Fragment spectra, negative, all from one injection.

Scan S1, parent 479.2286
[117.0194, 5] <C4H5O4->
[335.2234, 8] <C20H31O4->
[361.2020, 2] <C21H29O5->
[435.2391, 2] <C24H35O7- (loss of CO2)>
[451.2332, 2] <C24H35O8- (loss of CO)>
[479.2302, 100] <C25H35O9- precursor>
ID: C25H35O9-; most likely C25H36O9 as [M-H]-. No structure assigned. Confidence 0.89.

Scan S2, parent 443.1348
[175.0765, 4]
[309.1499, 6] <C20H21O3->
[397.1297, 100] <C22H21O7- (loss of CH2O2)>
[443.1353, 8] <C23H23O9- precursor>
ID: The ion is C23H23O9-. Confidence 1.00.

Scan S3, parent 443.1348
[175.0768, 4]
[309.1501, 5] <C20H21O3->
[397.1299, 100] <C22H21O7- (loss of CH2O2)>
[443.1363, 8] <C23H23O9- precursor>
ID: The ion is C23H23O9-. Confidence 1.00.

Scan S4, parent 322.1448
[142.0664, 100] <C10H8N->
[186.0927, 11] <C12H12NO->
[207.1182, 18] <C16H15->
[234.1290, 13] <C17H16N- (loss of C3H4O3)>
ID: C20H20NO3-; most likely C20H21NO3 as [M-H]-. No structure assigned. Confidence 0.94.

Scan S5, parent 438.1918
[121.0293, 3]
[123.0451, 3]
[147.0326, 6]
[148.0403, 5] <C8H6NO2->
[175.0274, 100] <C9H5NO3-•>
[176.0352, 38] <C9H6NO3->
[280.0613, 2]
[298.0720, 10] <C16H12NO5->
[299.0788, 2]
[369.1219, 34] <C20H19NO6-•>
[438.1939, 3] <C25H28NO6- precursor>
ID: C25H28NO6-; most likely C25H29NO6 as [M-H]-. No structure assigned. Confidence 0.76.

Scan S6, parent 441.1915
[113.0245, 12] <C5H5O3->
[395.1867, 30] <C24H27O5- (loss of CH2O2)>
[423.1820, 14] <C25H27O6- (loss of H2O)>
[441.1926, 100] <C25H29O7- precursor>
ID: The ion is C25H29O7-. Confidence 0.98.

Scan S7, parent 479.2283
[57.0342, 4] <C3H5O->
[73.0294, 5] <C3H5O2->
[87.0088, 4] <C3H3O3->
[117.0194, 9] <C4H5O4->
[182.0583, 3] <C9H10O4-•>
[335.2225, 7] <C20H31O4->
[479.2289, 100] <C25H35O9- precursor>
ID: C25H35O9-; most likely C25H36O9 as [M-H]-. No structure assigned. Confidence 0.79.

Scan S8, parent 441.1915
[355.1921, 33] <C22H27O4- (loss of C3H2O3)>
[395.1866, 21] <C24H27O5- (loss of CH2O2)>
[397.2023, 86] <C24H29O5- (loss of CO2)>
[441.1928, 100] <C25H29O7- precursor>
ID: The ion is C25H29O7-. Confidence 1.00.
